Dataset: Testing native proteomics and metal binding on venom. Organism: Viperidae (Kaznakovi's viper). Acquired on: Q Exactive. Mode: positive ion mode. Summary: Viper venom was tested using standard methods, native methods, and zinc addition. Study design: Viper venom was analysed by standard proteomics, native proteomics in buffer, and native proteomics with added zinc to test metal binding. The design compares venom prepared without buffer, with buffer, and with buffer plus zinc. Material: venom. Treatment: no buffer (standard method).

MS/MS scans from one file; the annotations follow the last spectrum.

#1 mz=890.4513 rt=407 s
{70.065 <0.500>(C4H8N+) 84.081 <0.050>(C5H10N+) 115.087 <0.063>(C5H11N2O+) 127.087 <0.058>(C6H11N2O+) 129.102 <0.468>(C6H13N2O+) 130.065 <0.052>(C9H8N+) 155.082 <0.190>(C7H11N2O2+) 159.092 <0.544>(C10H11N2+) 160.095 <0.039> 187.087 <0.040> 226.155 <1.000> 227.158 <0.077> 252.134 <0.025> 265.166 <0.026> 269.161 <0.031> 283.177 <0.161> 367.141 <0.027> 380.230 <0.235> 381.233 <0.026> 384.167 <0.037> 394.151 <0.025> 412.162 <0.031>}
#2 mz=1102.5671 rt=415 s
{84.081 <0.052>(C5H10N+) 115.087 <0.065>(C5H11N2O+) 116.071 <0.044>(C5H10NO2+) 127.087 <0.043>(C6H11N2O+) 129.102 <0.391>(C6H13N2O+) 130.065 <0.041>(C9H8N+) 155.082 <0.159>(C7H11N2O2+) 159.092 <0.336>(C10H11N2+) 213.123 <0.177> 226.155 <1.000> 227.158 <0.072> 252.134 <0.047> 269.161 <0.044> 283.177 <0.201> 307.213 <0.044> 380.229 <0.366> 381.233 <0.053> 384.167 <0.057> 412.162 <0.069> 461.287 <0.094> 890.452 <0.045> 1102.571 <0.041>(precursor)}
#3 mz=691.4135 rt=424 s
{70.065 <0.546>(C4H8N+) 80.948 <0.098> 84.081 <0.085>(C5H10N+) 115.087 <0.182>(C5H11N2O+) 116.071 <0.064>(C5H10NO2+) 127.087 <0.091>(C6H11N2O+) 129.102 <0.379>(C6H13N2O+) 132.987 <0.108>(C2HN2O5+) 155.082 <0.390>(C7H11N2O2+) 213.123 <0.346>(C10H17N2O3+) 226.155 <1.000>(C11H20N3O2+) 227.158 <0.081> 236.998 <0.183> 269.161 <0.061> 283.177 <0.244> 307.213 <0.185> 364.235 <0.096> 380.230 <0.322> 451.303 <0.069> 461.287 <0.281> 462.291 <0.063> 479.298 <0.242>}
#4 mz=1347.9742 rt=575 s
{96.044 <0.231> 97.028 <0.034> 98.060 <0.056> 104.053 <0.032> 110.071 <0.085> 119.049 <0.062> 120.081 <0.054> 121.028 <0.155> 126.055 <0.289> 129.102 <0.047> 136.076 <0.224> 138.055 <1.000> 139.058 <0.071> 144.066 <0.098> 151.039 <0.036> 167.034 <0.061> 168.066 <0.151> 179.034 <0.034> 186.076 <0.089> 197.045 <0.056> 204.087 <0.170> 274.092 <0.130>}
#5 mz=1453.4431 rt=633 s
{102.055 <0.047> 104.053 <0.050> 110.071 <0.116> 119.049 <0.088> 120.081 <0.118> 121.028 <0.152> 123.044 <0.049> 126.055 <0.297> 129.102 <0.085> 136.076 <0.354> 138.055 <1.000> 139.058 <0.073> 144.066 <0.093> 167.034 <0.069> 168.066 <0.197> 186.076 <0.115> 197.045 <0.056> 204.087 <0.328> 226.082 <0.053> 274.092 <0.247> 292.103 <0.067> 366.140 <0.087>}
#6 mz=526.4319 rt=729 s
{57.070 <0.026> 80.948 <0.025> 87.044 <0.087>(C4H7O2+) 89.060 <1.000> 90.063 <0.027> 90.977 <0.027> 107.070 <0.023> 128.954 <0.028> 130.086 <0.030> 133.086 <0.682> 134.089 <0.042> 177.112 <0.149> 183.175 <0.026> 239.149 <0.030> 283.175 <0.027> 327.202 <0.279>(C14H31O8+) 328.205 <0.031>}
#7 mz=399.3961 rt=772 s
{83.086 <0.035> 100.112 <0.762>(C6H14N+) 101.116 <0.043> 117.139 <0.249>(C6H17N2+) 364.358 <0.099>(C24H46NO+ (H2O + NH3 lost)) 365.361 <0.022> 381.384 <1.000>(C24H49N2O+ (H2O lost)) 382.388 <0.254> 399.395 <0.457>(precursor)}
#8 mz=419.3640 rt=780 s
{81.070 <0.049>(C6H9+) 90.977 <0.068> 95.086 <0.058>(C7H11+) 105.070 <0.927>(C8H9+) 106.073 <0.066> 117.070 <0.356>(C9H9+) 120.081 <0.060>(C8H10N+) 122.096 <0.087>(C8H12N+) 131.086 <0.449>(C10H11+) 143.086 <0.064>(C11H11+) 145.101 <0.171>(C11H13+) 159.117 <0.055>(C12H15+) 173.133 <0.050>(C13H17+) 187.148 <0.052>(C14H19+) 201.164 <0.056>(C15H21+) 355.300 <0.145>(C25H39O+ (CH8N2O lost)) 367.300 <0.048> 384.326 <1.000>(C26H42NO+ (H2O + NH3 lost)) 385.330 <0.307> 401.353 <0.291>(C26H45N2O+ (H2O lost)) 402.356 <0.079> 419.363 <0.056>(precursor)}
#9 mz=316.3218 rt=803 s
{57.070 <0.011>(C4H9+) 58.066 <0.016>(C3H8N+) 71.086 <0.006>(C5H11+) 102.091 <0.062>(C5H12NO+) 120.102 <0.103>(C5H14NO2+) 272.295 <0.014>(C17H38NO+ (C2H4O lost)) 316.321 <1.000>(precursor)}
#10 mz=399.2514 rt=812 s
{55.055 <0.290>(C4H7+) 57.070 <0.639>(C4H9+ from *CCCC) 58.074 <0.023> 59.050 <0.069>(C3H7O+) 83.086 <0.368>(C6H11+) 98.984 <0.148>(H4O4P+) 101.096 <0.338>(C6H13O+ from *CCOCCCC) 125.000 <0.053>(C2H6O4P+) 142.123 <0.053> 143.010 <0.186>(C2H8O5P+) 199.073 <1.000>(C6H16O5P+) 200.076 <0.060> 225.089 <0.026> 243.099 <0.030> 283.263 <0.096> 299.162 <0.342>(C12H28O6P+ from *OP(=O)(OCCOCCCC)OCCOCCCC) 300.165 <0.046> 311.295 <0.025> 357.147 <0.094> 358.151 <0.021> 399.251 <0.045>(precursor)}
#11 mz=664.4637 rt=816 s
{57.070 <0.367>(C4H9+) 73.029 <0.041>(C3H5O2+) 80.948 <0.073> 87.044 <0.225>(C4H7O2+) 89.060 <1.000>(C4H9O2+) 90.977 <0.111> 91.888 <0.041> 117.091 <0.037> 121.065 <0.109>(C8H9O+) 128.954 <0.038> 131.070 <0.063>(C6H11O3+) 133.086 <0.556>(C6H13O3+) 136.062 <0.050> 140.068 <0.037> 147.081 <0.117>(C10H11O+) 149.096 <0.054>(C10H13O+) 165.091 <0.083>(C10H13O2+) 177.112 <0.120>(C8H17O4+) 221.139 <0.039> 233.190 <0.197>(C16H25O+) 277.216 <0.279>(C18H29O2+) 278.219 <0.049>}
#12 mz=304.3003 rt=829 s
{58.066 <0.111>(C3H8N+) 90.977 <0.020> 91.054 <0.340>(C7H7+) 92.058 <0.020> 212.237 <0.244>(C14H30N+ (C7H8 lost)) 213.241 <0.034> 304.300 <1.000>(precursor)}
#13 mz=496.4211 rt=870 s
{57.070 <0.022> 80.948 <0.041> 87.044 <0.021> 89.060 <1.000> 90.063 <0.032> 90.977 <0.026> 107.070 <0.025> 130.086 <0.040> 133.086 <0.601> 134.089 <0.032> 177.112 <0.142> 195.123 <0.031> 239.149 <0.031> 283.175 <0.394>(C12H27O7+) 284.179 <0.036> 371.163 <0.034>}
#14 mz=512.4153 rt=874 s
{87.044 <0.037> 89.060 <1.000>(C4H9O2+) 90.063 <0.030> 130.086 <0.033> 133.086 <0.743>(C6H13O3+) 134.089 <0.041> 177.112 <0.151>(C8H17O4+) 221.138 <0.020> 239.149 <0.030> 283.175 <0.028> 327.202 <0.295>(C14H31O8+) 328.205 <0.041>}
#15 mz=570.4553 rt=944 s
{87.044 <0.045>(C4H7O2+) 89.060 <1.000>(C4H9O2+) 90.063 <0.034> 130.086 <0.038> 133.086 <0.681>(C6H13O3+) 134.089 <0.032> 177.112 <0.148>(C8H17O4+) 283.175 <0.027> 327.202 <0.023> 371.228 <0.161>(C16H35O9+) 372.231 <0.023>}
#16 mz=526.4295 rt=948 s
{80.948 <0.023> 87.044 <0.030> 89.060 <1.000> 90.063 <0.035> 90.977 <0.023> 107.070 <0.026> 130.086 <0.034> 133.086 <0.710> 134.089 <0.036> 177.112 <0.123> 239.149 <0.026> 283.175 <0.031> 327.202 <0.281>(C14H31O8+) 328.205 <0.040>}

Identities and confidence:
1 (890.4513): Ion formula C43H60N11O10+; adduct and structure open.
2 (1102.5671): C53H76N13O13+; most likely C53H75N13O13 as [M+H]+. No structure assigned.
3 (691.4135): C33H55N8O8+; most likely C33H54N8O8 as [M+H]+. No structure assigned. Estimated probability 0.98.
Chance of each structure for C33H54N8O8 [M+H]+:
- CC(C)C(NC(=O)C(CCCCN)NC(=O)C1CCCN1C(=O)CNC(=O)C1CCCN1)C(=O)N1CCCC1C(=O)N1CCCC1C(=O)O (in silico) 21%
- something else 79%
4 (1347.9742): Unknown.
5 (1453.4431): Not annotated.
6 (526.4319): C27H60NO8+; most likely C27H56O8 as [M+NH4]+. No structure assigned.
Chance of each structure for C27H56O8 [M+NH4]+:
- CCCCCCCCCCCCCOCCOCCOCCOCCOCCOCCOCCO 19%
- CCCCCCCCCCCC(C)OCCOCCOCCOCCOCCOCCOCCO (in silico) 10%
- something else 71%
7 (399.3961): C24H51N2O2+; most likely C24H50N2O2 as [M+H]+. No structure assigned. Likely class: Fatty Acyls. Estimated probability 0.99.
Chance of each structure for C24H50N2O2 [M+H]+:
- N-(6-aminohexyl)-12-hydroxyoctadecanamide, CCCCCCC(O)CCCCCCCCCCC(=O)NCCCCCCN 30%
- CCCCCCCCCCCCCCCC(O)CC(=O)NCCCCCCN (in silico) 4%
- CCCCCCCCC(O)CCCCCCCCC(=O)NCCCCCCN (in silico) 3%
- something else 63%
8 (419.3640): C26H47N2O2+; most likely C26H46N2O2 as [M+H]+. No structure assigned. Estimated probability 0.84.
9 (316.3218): C19H42NO2+; most likely C19H42NO2 as [M]+. No structure assigned.
Chance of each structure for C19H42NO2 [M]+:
- bis(2-hydroxyethyl)-methyl-tetradecylazanium, CCCCCCCCCCCCCC[N+](C)(CCO)CCO 45%
- something else 55%
10 (399.2514): Tri(butoxyethyl)phosphate, CCCCOCCOP(=O)(OCCOCCCC)OCCOCCCC; C18H39O7P, [M+H]+. No standard was run.
Chance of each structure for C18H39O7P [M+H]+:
- Tri(butoxyethyl)phosphate, CCCCOCCOP(=O)(OCCOCCCC)OCCOCCCC 96%
- something else 4%
11 (664.4637): C34H66NO11+; most likely C34H62O11 as [M+NH4]+. No structure assigned.
Chance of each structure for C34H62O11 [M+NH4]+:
- Oxtoxynol-10, CC(C)(C)CC(C)(C)c1ccc(OCCOCCOCCOCCOCCOCCOCCOCCOCCOCCO)cc1 48%
- CCCCCCCCc1ccc(OCCOCCOCCOCCOCCOCCOCCOCCOCCOCCO)cc1 10%
- something else 42%
12 (304.3003): Benzododecinium, CCCCCCCCCCCC[N+](C)(C)Cc1ccccc1 or a close isomer (C21H38N, [M]+). Estimated probability 0.96.
Chance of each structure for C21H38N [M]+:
- Benzododecinium, CCCCCCCCCCCC[N+](C)(C)Cc1ccccc1 96%
- something else 4%
13 (496.4211): C26H58NO7+; most likely C26H54O7 as [M+NH4]+. No structure assigned. Estimated probability 0.91.
Chance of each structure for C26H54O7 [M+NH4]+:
- 3,6,9,12,15,18-Hexaoxadotriacontan-1-ol, CCCCCCCCCCCCCCOCCOCCOCCOCCOCCOCCO 30%
- CCCCCCCCCCCCC(C)OCCOCCOCCOCCOCCOCCO (in silico) 7%
- something else 63%
14 (512.4153): C26H58NO8+; most likely C26H54O8 as [M+NH4]+. No structure assigned. Estimated probability 0.96.
Chance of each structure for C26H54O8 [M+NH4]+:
- Dodecylheptaglycol, CCCCCCCCCCCCOCCOCCOCCOCCOCCOCCOCCO 30%
- CCCCCCCCCCC(C)OCCOCCOCCOCCOCCOCCOCCO (in silico) 5%
- something else 65%
15 (570.4553): C29H64NO9+; most likely C29H60O9 as [M+NH4]+. No structure assigned. Likely class: Organooxygen compounds. Estimated probability 0.96.
Chance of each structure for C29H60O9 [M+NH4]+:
- CCCCCCCCCCCC(C)OCCOCCOCCOCCOCCOCCOCCOCCO 26%
- CCCCCCCCCCCCCOCCOCCOCCOCCOCCOCCOCCOCCO 14%
- CCCCCCCCCCC(CC)OCCOCCOCCOCCOCCOCCOCCOCCO (in silico) 4%
- CCCCCCC(CCCCCC)OCCOCCOCCOCCOCCOCCOCCOCCO (in silico) 3%
- something else 53%
16 (526.4295): C27H60NO8+; most likely C27H56O8 as [M+NH4]+. No structure assigned.
Chance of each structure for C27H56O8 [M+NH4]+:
- CCCCCCCCCCCCCOCCOCCOCCOCCOCCOCCOCCO 19%
- CCCCCCCCCCCC(C)OCCOCCOCCOCCOCCOCCOCCO (in silico) 10%
- something else 71%
